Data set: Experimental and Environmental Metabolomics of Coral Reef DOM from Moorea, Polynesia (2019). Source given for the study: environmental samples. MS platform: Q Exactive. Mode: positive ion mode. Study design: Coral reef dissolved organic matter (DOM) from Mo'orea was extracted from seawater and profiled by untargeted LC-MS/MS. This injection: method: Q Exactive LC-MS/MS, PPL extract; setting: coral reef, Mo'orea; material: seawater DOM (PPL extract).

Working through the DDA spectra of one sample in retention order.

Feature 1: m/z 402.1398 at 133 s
{99.0441, 150}(C5H7O2+) {111.0442, 152}(C6H7O2+) {141.0549, 185}(C7H9O3+) {213.0920, 167}(C14H13O2+ (loss of C3H11NO8)) {215.1069, 154}(C14H15O2+ (loss of C3H9NO8)) {229.0865, 182}(C14H13O3+ (loss of C3H11NO7))
{231.1019, 185}(C14H15O3+ (loss of C3H9NO7)) {233.0807, 183}(C13H13O4+ (loss of C4H11NO6)) {247.0970, 174}(C14H15O4+ (loss of C3H9NO6)) {257.0811, 225}(C15H13O4+ (loss of C2H11NO6)) {259.0971, 198}(C15H15O4+ (loss of C2H9NO6)) {275.0918, 330}(C15H15O5+ (loss of C2H9NO5))
{285.1127, 179} {293.1025, 181}(C15H17O6+ (loss of C2H7NO4)) {303.0870, 426}(C16H15O6+ (loss of CH9NO4)) {303.1231, 352} {313.1074, 161} {321.0977, 670}(C16H17O7+ (loss of CH7NO3))
{321.1343, 220} {331.0815, 326}(C17H15O7+ (loss of H9NO3)) {331.1185, 369} {339.1089, 404}(C16H19O8+ (loss of CH5NO2)) {349.0922, 803}(C17H17O8+ (loss of 2 H2O + NH3)) {349.1290, 480}
{367.1033, 999}(C17H19O9+ (loss of H2O + NH3)) {367.1406, 454} {385.1109, 453} {385.1526, 164}
Call: C17H24NO10+; most likely C17H20O10 as [M+NH4]+. No structure assigned. (p = 0.95)

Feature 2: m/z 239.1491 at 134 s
{89.0599, 999}(C4H9O2+ (loss of C6H14O4)) {133.0861, 449}(C6H13O3+ (loss of C4H10O3)) {177.1124, 43}(C8H17O4+ (loss of C2H6O2)) {239.1472, 111}(precursor)
Call: Composition C10H23O6+; not identified further. (p = 1.00)

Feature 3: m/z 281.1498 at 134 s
{95.0493, 9}(C6H7O+ (loss of C8H14N2O3)) {123.0799, 11}(C8H11O+ (loss of C6H10N2O3)) {124.0760, 29}(C7H10NO+ (loss of C7H11NO3)) {136.0619, 24} {136.0756, 14}(C8H10NO+ (loss of C6H11NO3)) {140.0710, 9}(C7H10NO2+ (loss of C7H11NO2))
{147.0917, 13}(C9H11N2+ (loss of C5H10O4)) {162.0412, 22} {176.1072, 15}(C11H14NO+ (loss of C3H7NO3)) {190.0858, 13}(C11H12NO2+ (loss of C3H9NO2)) {192.1020, 15}(C11H14NO2+ (loss of C3H7NO2)) {207.1145, 13}
{218.0820, 9}(C12H12NO3+ (loss of C2H9NO)) {218.1174, 14}(C13H16NO2+ (loss of CH5NO2)) {219.1160, 11} {221.1305, 11} {235.1076, 27}(C12H15N2O3+ (loss of C2H6O)) {235.1468, 15}
{236.0913, 13}(C12H14NO4+ (loss of C2H7N)) {236.1273, 11} {245.1291, 201}(C14H17N2O2+ (loss of 2 H2O)) {246.1123, 13}(C14H16NO3+ (loss of H2O + NH3)) {263.1035, 45} {263.1392, 218}(C14H19N2O3+ (loss of H2O))
{264.0869, 20} {264.1238, 29}(C14H18NO4+ (loss of NH3)) {281.1501, 999}(precursor)
Call: Composition C14H21N2O4+; not identified further. (p = 0.99).
Chance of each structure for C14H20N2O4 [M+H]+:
NCCCC(NC(Cc1ccccc1)C(=O)O)C(=O)O 15%
2,5-bis(propylamino)terephthalic acid, CCCNc1cc(C(=O)O)c(NCCC)cc1C(=O)O 9%
not listed 76%

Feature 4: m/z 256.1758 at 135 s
{89.0598, 999}(C4H9O2+ (piece *CCOCCO)) {133.0860, 732}(C6H13O3+ (piece *CCOCCOCCO)) {151.0966, 65}(C6H15O4+ (piece *OCCOCCOCCO)) {177.1123, 94}(C8H17O4+ (piece *CCOCCOCCOCCO)) {195.1229, 48}(C8H19O5+ (piece *OCCOCCOCCOCCO)) {239.1491, 813}(C10H23O6+ (loss of NH3))
Call: pentaethylene glycol, OCCOCCOCCOCCOCCO; C10H22O6, [M+NH4]+. No standard was run. Likely class: Organooxygen compounds. (p = 0.91).
Chance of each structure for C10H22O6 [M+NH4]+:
pentaethylene glycol, OCCOCCOCCOCCOCCO 91%
not listed 9%

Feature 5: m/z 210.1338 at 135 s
{87.0442, 711}(C4H7O2+ (loss of C4H13NO3)) {89.0599, 487}(C4H9O2+ (loss of C4H11NO3)) {103.0391, 150}(C4H7O3+ (loss of C4H13NO2)) {107.0704, 996}(C4H11O3+ (loss of C4H9NO2)) {117.0547, 999}(C5H9O3+ (loss of C3H11NO2)) {131.0704, 265}(C6H11O3+ (loss of C2H9NO2))
{135.0653, 266}(C5H11O4+ (loss of C3H9NO)) {192.1015, 70} {195.0752, 47}
Call: Composition C8H20NO5+; not identified further. (p = 1.00)

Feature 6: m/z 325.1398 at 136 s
{81.0338, 200}(C5H5O+) {110.0603, 44}(C6H8NO+) {124.0759, 55}(C7H10NO+) {138.0551, 37}(C7H8NO2+ (loss of C8H13NO4)) {140.0707, 43}(C7H10NO2+ (loss of C8H11NO4)) {152.0707, 42}(C8H10NO2+ (loss of C7H11NO4))
{163.0426, 127} {173.0966, 43}(C12H13O+ (loss of C3H8N2O5)) {201.0901, 53} {218.1185, 51}(C13H16NO2+ (loss of C2H5NO4)) {220.0971, 42}(C12H14NO3+ (loss of C3H7NO3)) {234.1129, 50}(C13H16NO3+ (loss of C2H5NO3))
{244.0965, 42}(C14H14NO3+ (loss of CH7NO3)) {246.1131, 49}(C14H16NO3+ (loss of CH5NO3)) {261.1230, 89}(C14H17N2O3+ (loss of CH2O2 + H2O)) {262.1074, 91}(C14H16NO4+ (loss of CH5NO2)) {263.1407, 55} {264.1231, 39}(C14H18NO4+ (loss of CH3NO2))
{265.1185, 66}(C13H17N2O4+ (loss of C2H4O2)) {279.1341, 137}(C14H19N2O4+ (loss of CH2O2)) {280.1157, 54} {289.1184, 130}(C15H17N2O4+ (loss of 2 H2O)) {290.1038, 81} {307.0927, 69}
{307.1295, 498}(C15H19N2O5+ (loss of H2O)) {307.1663, 45} {308.1103, 174} {325.1409, 999}(precursor)
Call: Composition C15H21N2O6+; not identified further. (p = 0.99)

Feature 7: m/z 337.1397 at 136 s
{83.0494, 26}(C5H7O+) {95.0492, 21}(C6H7O+) {99.0444, 21}(C5H7O2+) {101.0599, 21}(C5H9O2+) {111.0442, 26}(C6H7O2+) {121.0655, 20}(C8H9O+)
{137.0600, 23}(C8H9O2+) {152.0705, 20}(C8H10NO2+ (loss of C8H11NO4)) {164.0701, 21}(C9H10NO2+ (loss of C7H11NO4)) {176.0920, 26}(C7H14NO4+ (loss of C9H7NO2)) {177.0922, 24}(C11H13O2+ (loss of C5H8N2O4)) {185.0963, 26}(C13H13O+ (loss of C3H8N2O5))
{259.1085, 25}(C14H15N2O3+ (loss of C2H6O3)) {273.1218, 53}(C12H19NO6+•) {274.1062, 39} {275.1393, 50}(C15H19N2O3+ (loss of CH2O3)) {277.1187, 38}(C14H17N2O4+ (loss of C2H4O2)) {291.0967, 24}
{291.1340, 70}(C15H19N2O4+ (loss of CH2O2)) {293.1502, 26}(C15H21N2O4+ (loss of CO2)) {301.1181, 92}(C16H17N2O4+ (loss of 2 H2O)) {302.1005, 33} {319.0926, 52} {319.1290, 359}(C16H19N2O5+ (loss of H2O))
{319.1659, 42} {320.1160, 78} {320.1554, 23} {337.1402, 999}(precursor)
Call: C16H21N2O6+; most likely C16H20N2O6 as [M+H]+. No structure assigned. (p = 0.78)

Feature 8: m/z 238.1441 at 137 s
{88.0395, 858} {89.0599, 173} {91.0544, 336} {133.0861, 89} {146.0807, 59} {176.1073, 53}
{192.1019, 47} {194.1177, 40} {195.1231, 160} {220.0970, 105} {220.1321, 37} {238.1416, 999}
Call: No annotation.

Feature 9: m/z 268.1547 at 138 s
{87.0443, 32}(C4H7O2+ (loss of C10H15NO2)) {98.0604, 26}(C5H8NO+ (loss of C9H14O3)) {99.0441, 24}(C5H7O2+ (loss of C9H15NO2)) {103.0391, 24}(C4H7O3+ (loss of C10H15NO)) {110.0599, 21}(C6H8NO+ (loss of C8H14O3)) {136.0759, 40}(C8H10NO+ (loss of C6H12O3))
{138.0915, 78}(C8H12NO+ (loss of C6H10O3)) {162.0914, 45}(C10H12NO+ (loss of C4H10O3)) {162.1279, 43}(C11H16N+ (loss of C3H6O4)) {172.1126, 29}(C12H14N+ (loss of C2H8O4)) {173.0965, 22}(C12H13O+ (loss of C2H9NO3)) {180.1019, 20}(C10H14NO2+ (loss of C4H8O2))
{190.0864, 34}(C11H12NO2+ (loss of C3H10O2)) {190.1228, 245}(C12H16NO+ (loss of C2H6O3)) {204.1013, 30}(C12H14NO2+ (loss of C2H8O2)) {208.0956, 21} {208.1334, 192}(C12H18NO2+ (loss of C2H4O2)) {222.0764, 27}
{222.1122, 41}(C12H16NO3+ (loss of C2H6O)) {222.1477, 24} {232.0966, 36} {250.0712, 58} {250.1078, 155} {250.1244, 25}
{250.1477, 72} {250.1802, 23} {251.1396, 25} {268.1553, 999}(precursor)
Call: Composition C14H22NO4+; not identified further. (p = 0.91)

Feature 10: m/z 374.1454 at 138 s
{189.0912, 127}(C12H13O2+ (loss of C4H11NO7)) {201.0911, 168}(C13H13O2+ (loss of C3H11NO7)) {203.1071, 176}(C13H15O2+ (loss of C3H9NO7)) {205.0858, 155}(C12H13O3+ (loss of C4H11NO6)) {215.1065, 136}(C14H15O2+ (loss of C2H9NO7)) {219.1011, 139}(C13H15O3+ (loss of C3H9NO6))
{229.0869, 200}(C14H13O3+ (loss of C2H11NO6)) {231.1020, 187}(C14H15O3+ (loss of C2H9NO6)) {233.0815, 194}(C13H13O4+ (loss of C3H11NO5)) {247.0972, 306}(C14H15O4+ (loss of C2H9NO5)) {257.0811, 193}(C15H13O4+ (loss of CH11NO5)) {257.1176, 162}
{265.1077, 150}(C14H17O5+ (loss of C2H7NO4)) {275.0919, 482}(C15H15O5+ (loss of CH9NO4)) {275.1278, 173} {293.0666, 161}(C14H13O7+ (loss of C2H11NO2)) {293.1028, 553}(C15H17O6+ (loss of CH7NO3)) {303.0870, 324}(C16H15O6+ (loss of H9NO3))
{303.1234, 255} {311.0771, 146}(C14H15O8+ (loss of C2H9NO)) {311.1137, 307}(C15H19O7+ (loss of CH5NO2)) {321.0604, 155} {321.0975, 757}(C16H17O7+ (loss of 2 H2O + NH3)) {321.1339, 339}
{339.0712, 277} {339.1086, 999}(C16H19O8+ (loss of H2O + NH3)) {339.1446, 187} {357.1198, 471}
Call: C16H24NO9+; most likely C16H20O9 as [M+NH4]+. No structure assigned. (p = 0.99)

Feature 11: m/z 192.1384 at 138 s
{100.0759, 38}(C5H10NO+ (loss of C7H8)) {119.0493, 684}(C8H7O+ (loss of C4H11N)) {174.0913, 52} {192.1384, 999}(precursor)
Call: Composition C12H18NO+; not identified further. Likely class: Benzene and substituted derivatives. (p = 1.00)

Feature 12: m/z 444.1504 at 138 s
{213.0915, 144}(C14H13O2+) {227.1078, 151}(C15H15O2+) {255.1020, 155}(C16H15O3+ (loss of C3H11NO8)) {257.0812, 197} {257.1181, 150}(C16H17O3+ (loss of C3H9NO8)) {271.0975, 213}(C16H15O4+ (loss of C3H11NO7))
{275.0925, 156}(C15H15O5+ (loss of C4H11NO6)) {283.0969, 154}(C17H15O4+ (loss of C2H11NO7)) {285.1111, 144} {289.1076, 160}(C16H17O5+ (loss of C3H9NO6)) {299.0918, 228}(C17H15O5+ (loss of C2H11NO6)) {299.1287, 176}(C18H19O4+ (loss of CH7NO7))
{317.1029, 347}(C17H17O6+ (loss of C2H9NO5)) {327.0872, 251}(C18H15O6+ (loss of CH11NO5)) {327.1235, 210} {335.1144, 154} {345.0976, 562}(C18H17O7+ (loss of CH9NO4)) {345.1349, 280}
{355.1192, 151} {363.1087, 702}(C18H19O8+ (loss of CH7NO3)) {363.1462, 167} {373.0923, 381}(C19H17O8+ (loss of H9NO3)) {373.1298, 269} {381.1185, 313}(C18H21O9+ (loss of CH5NO2))
{391.1031, 845}(C19H19O9+ (loss of 2 H2O + NH3)) {391.1413, 286} {409.1125, 999}(C19H21O10+ (loss of H2O + NH3)) {427.1228, 368}(C19H23O11+ (loss of NH3))
Call: Composition C19H26NO11+; not identified further. (p = 1.00)

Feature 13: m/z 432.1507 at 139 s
{231.1014, 206}(C14H15O3+) {241.0870, 201}(C15H13O3+ (loss of C3H13NO8)) {243.1014, 238}(C15H15O3+ (loss of C3H11NO8)) {245.0809, 190} {259.0972, 228}(C15H15O4+ (loss of C3H11NO7)) {263.0916, 214}(C14H15O5+ (loss of C4H11NO6))
{271.0970, 183}(C16H15O4+ (loss of C2H11NO7)) {273.0802, 188} {273.1100, 191} {277.1072, 176}(C15H17O5+ (loss of C3H9NO6)) {287.0918, 340}(C16H15O5+ (loss of C2H11NO6)) {289.1077, 209}(C16H17O5+ (loss of C2H9NO6))
{305.1024, 372}(C16H17O6+ (loss of C2H9NO5)) {315.0864, 413}(C17H15O6+ (loss of CH11NO5)) {315.1236, 238} {323.1132, 212}(C16H19O7+ (loss of C2H7NO4)) {333.0973, 745}(C17H17O7+ (loss of CH9NO4)) {333.1342, 271}
{343.1186, 186} {351.0704, 208} {351.1079, 763}(C17H19O8+ (loss of CH7NO3)) {361.0915, 457}(C18H17O8+ (loss of H9NO3)) {361.1291, 393} {369.1191, 367}(C17H21O9+ (loss of CH5NO2))
{379.1028, 983}(C18H19O9+ (loss of 2 H2O + NH3)) {379.1404, 321} {397.1125, 999}(C18H21O10+ (loss of H2O + NH3)) {415.1197, 277}
Call: C18H26NO11+; most likely C18H22O11 as [M+NH4]+. No structure assigned. (p = 0.90)

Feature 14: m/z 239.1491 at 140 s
{89.0598, 999}(C4H9O2+ (loss of C6H14O4)) {133.0860, 456}(C6H13O3+ (loss of C4H10O3)) {177.1124, 44}(C8H17O4+ (loss of C2H6O2)) {239.1502, 116}(precursor)
Call: Composition C10H23O6+; not identified further. Likely class: Organooxygen compounds. (p = 1.00)

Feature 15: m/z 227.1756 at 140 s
{79.0545, 18}(C6H7+ (loss of C6H16N2O2)) {96.0808, 197}(C6H10N+ (loss of C6H13NO2)) {113.1074, 35}(C6H13N2+ (loss of C6H10O2)) {114.0914, 126}(C6H12NO+ (loss of C6H11NO)) {209.1650, 236}(C12H21N2O+ (loss of H2O)) {227.1756, 999}(precursor)
Call: Composition C12H23N2O2+; not identified further. (p = 0.99)

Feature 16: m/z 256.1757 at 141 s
{89.0598, 999}(C4H9O2+ (piece *CCOCCO)) {133.0860, 721}(C6H13O3+ (piece *CCOCCOCCO)) {151.0966, 65}(C6H15O4+ (piece *OCCOCCOCCO)) {177.1123, 91}(C8H17O4+ (piece *CCOCCOCCOCCO)) {195.1229, 53}(C8H19O5+ (piece *OCCOCCOCCOCCO)) {239.1492, 790}(C10H23O6+ (loss of NH3))
Call: pentaethylene glycol, OCCOCCOCCOCCOCCO; C10H22O6, [M+NH4]+. No standard was run. Likely class: Organooxygen compounds. (p = 0.91).
Chance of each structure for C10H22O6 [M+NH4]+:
pentaethylene glycol, OCCOCCOCCOCCOCCO 91%
not listed 9%

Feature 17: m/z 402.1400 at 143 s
{111.0442, 157}(C6H7O2+) {213.0911, 154}(C14H13O2+ (loss of C3H11NO8)) {217.0861, 145}(C13H13O3+ (loss of C4H11NO7)) {229.0869, 199}(C14H13O3+ (loss of C3H11NO7)) {231.1018, 211}(C14H15O3+ (loss of C3H9NO7)) {233.0809, 146}(C13H13O4+ (loss of C4H11NO6))
{243.1018, 146}(C15H15O3+ (loss of C2H9NO7)) {247.0974, 165}(C14H15O4+ (loss of C3H9NO6)) {257.0815, 206}(C15H13O4+ (loss of C2H11NO6)) {257.1185, 166}(C16H17O3+ (loss of CH7NO7)) {259.0969, 159}(C15H15O4+ (loss of C2H9NO6)) {275.0918, 335}(C15H15O5+ (loss of C2H9NO5))
{285.0764, 161}(C16H13O5+ (loss of CH11NO5)) {285.1127, 233} {293.1027, 179}(C15H17O6+ (loss of C2H7NO4)) {303.0868, 446}(C16H15O6+ (loss of CH9NO4)) {303.1233, 355} {313.1076, 139}
{321.0974, 662}(C16H17O7+ (loss of CH7NO3)) {321.1344, 236} {331.0813, 293}(C17H15O7+ (loss of H9NO3)) {331.1183, 353} {339.1082, 423}(C16H19O8+ (loss of CH5NO2)) {349.0921, 693}(C17H17O8+ (loss of 2 H2O + NH3))
{349.1293, 489} {367.1031, 999}(C17H19O9+ (loss of H2O + NH3)) {367.1403, 409} {385.1109, 463}
Call: C17H24NO10+; most likely C17H20O10 as [M+NH4]+. No structure assigned. (p = 0.95)

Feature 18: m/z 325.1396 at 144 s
{81.0338, 82}(C5H5O+) {110.0602, 49}(C6H8NO+) {124.0760, 95}(C7H10NO+) {140.0708, 86}(C7H10NO2+ (loss of C8H11NO4)) {152.0709, 47}(C8H10NO2+ (loss of C7H11NO4)) {163.0422, 47}
{173.0959, 59}(C12H13O+ (loss of C3H8N2O5)) {201.0903, 44} {216.1014, 43}(C13H14NO2+ (loss of C2H7NO4)) {218.1182, 64}(C13H16NO2+ (loss of C2H5NO4)) {234.1124, 48}(C13H16NO3+ (loss of C2H5NO3)) {244.0978, 58}(C14H14NO3+ (loss of CH7NO3))
{246.1127, 49}(C14H16NO3+ (loss of CH5NO3)) {261.1227, 113} {262.1071, 128}(C14H16NO4+ (loss of CH5NO2)) {263.1393, 68}(C14H19N2O3+ (loss of CH2O3)) {264.1234, 52}(C14H18NO4+ (loss of CH3NO2)) {265.1175, 56}
{279.1339, 125}(C14H19N2O4+ (loss of CH2O2)) {280.1173, 75} {289.1169, 139} {290.1032, 101}(C15H16NO5+ (loss of H2O + NH3)) {293.1139, 43}(C14H17N2O5+ (loss of CH4O)) {307.0914, 76}
{307.1290, 585}(C15H19N2O5+ (loss of H2O)) {307.1661, 58} {308.1109, 238} {325.1404, 999}(precursor)
Call: Composition C15H21N2O6+; not identified further. (p = 0.99)

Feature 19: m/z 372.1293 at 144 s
{87.0441, 248}(C4H7O2+) {99.0442, 207}(C5H7O2+) {111.0442, 230}(C6H7O2+) {173.0958, 194}(C12H13O+ (loss of C4H9NO8)) {176.1280, 194}(C8H18NO3+ (loss of C8H4O6)) {201.0914, 261}(C13H13O2+ (loss of C3H9NO7))
{203.1070, 222}(C13H15O2+ (loss of C3H7NO7)) {217.0866, 215}(C13H13O3+ (loss of C3H9NO6)) {227.1069, 262}(C15H15O2+ (loss of CH7NO7)) {229.0863, 238}(C14H13O3+ (loss of C2H9NO6)) {245.0810, 289}(C14H13O4+ (loss of C2H9NO5)) {245.1181, 297}(C15H17O3+ (loss of CH5NO6))
{263.0909, 224}(C14H15O5+ (loss of C2H7NO4)) {273.0761, 283}(C15H13O5+ (loss of CH9NO4)) {273.1125, 447} {291.0872, 543}(C15H15O6+ (loss of CH7NO3)) {291.1234, 430} {301.1076, 430}
{309.0985, 507} {319.0821, 470}(C16H15O7+ (loss of 2 H2O + NH3)) {319.1185, 810} {319.1548, 201} {336.1090, 350}(C16H18NO7+ (loss of 2 H2O)) {337.0929, 999}(C16H17O8+ (loss of H2O + NH3))
{337.1295, 795} {354.1176, 440} {355.1046, 640} {355.1408, 393}
Call: Composition C16H22NO9+; not identified further. (p = 1.00)

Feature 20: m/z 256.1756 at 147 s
{89.0598, 999}(C4H9O2+ (piece *CCOCCO)) {133.0860, 734}(C6H13O3+ (piece *CCOCCOCCO)) {151.0966, 67}(C6H15O4+ (piece *OCCOCCOCCO)) {177.1122, 98}(C8H17O4+ (piece *CCOCCOCCOCCO)) {195.1228, 52}(C8H19O5+ (piece *OCCOCCOCCOCCO)) {239.1491, 782}(C10H23O6+ (loss of NH3))
Call: pentaethylene glycol, OCCOCCOCCOCCOCCO; C10H22O6, [M+NH4]+. No standard was run. Likely class: Organooxygen compounds. (p = 0.91).
Chance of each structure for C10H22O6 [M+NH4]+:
pentaethylene glycol, OCCOCCOCCOCCOCCO 91%
not listed 9%

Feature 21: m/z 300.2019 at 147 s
{89.0599, 999}(C4H9O2+ (piece *CCOCCO)) {133.0861, 614}(C6H13O3+ (piece *CCOCCOCCO)) {177.1124, 166} {282.1010, 56} {283.1756, 492}(C12H27O7+ (loss of NH3))
Call: Hexaethylene glycol, OCCOCCOCCOCCOCCOCCO; C12H26O7, [M+NH4]+. No standard was run. Likely class: Organooxygen compounds. (p = 0.95).
Chance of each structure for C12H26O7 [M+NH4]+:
Hexaethylene glycol, OCCOCCOCCOCCOCCOCCO 95%
not listed 5%

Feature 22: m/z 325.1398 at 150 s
{95.0491, 49}(C6H7O+) {109.0650, 50}(C7H9O+) {110.0601, 49}(C6H8NO+) {122.0606, 50}(C7H8NO+) {124.0758, 99}(C7H10NO+) {140.0707, 102}(C7H10NO2+ (loss of C8H11NO4))
{152.0707, 57}(C8H10NO2+ (loss of C7H11NO4)) {173.0963, 57}(C12H13O+ (loss of C3H8N2O5)) {201.0904, 55}(C13H13O2+ (loss of C2H8N2O4)) {216.1019, 48}(C13H14NO2+ (loss of C2H7NO4)) {218.1178, 72}(C13H16NO2+ (loss of C2H5NO4)) {220.0967, 67}(C12H14NO3+ (loss of C3H7NO3))
{234.1127, 65}(C13H16NO3+ (loss of C2H5NO3)) {244.0966, 67}(C14H14NO3+ (loss of CH7NO3)) {261.1227, 128} {262.1074, 126}(C14H16NO4+ (loss of CH5NO2)) {263.1395, 60}(C14H19N2O3+ (loss of CH2O3)) {265.1181, 78}(C13H17N2O4+ (loss of C2H4O2))
{279.1341, 145}(C14H19N2O4+ (loss of CH2O2)) {280.1170, 77} {281.1501, 51}(C14H21N2O4+ (loss of CO2)) {289.1168, 162} {290.1017, 121}(C15H16NO5+ (loss of H2O + NH3)) {307.0918, 76}
{307.1290, 571}(C15H19N2O5+ (loss of H2O)) {307.1654, 69} {308.1109, 233} {325.1401, 999}(precursor)
Call: Composition C15H21N2O6+; not identified further. (p = 0.99)
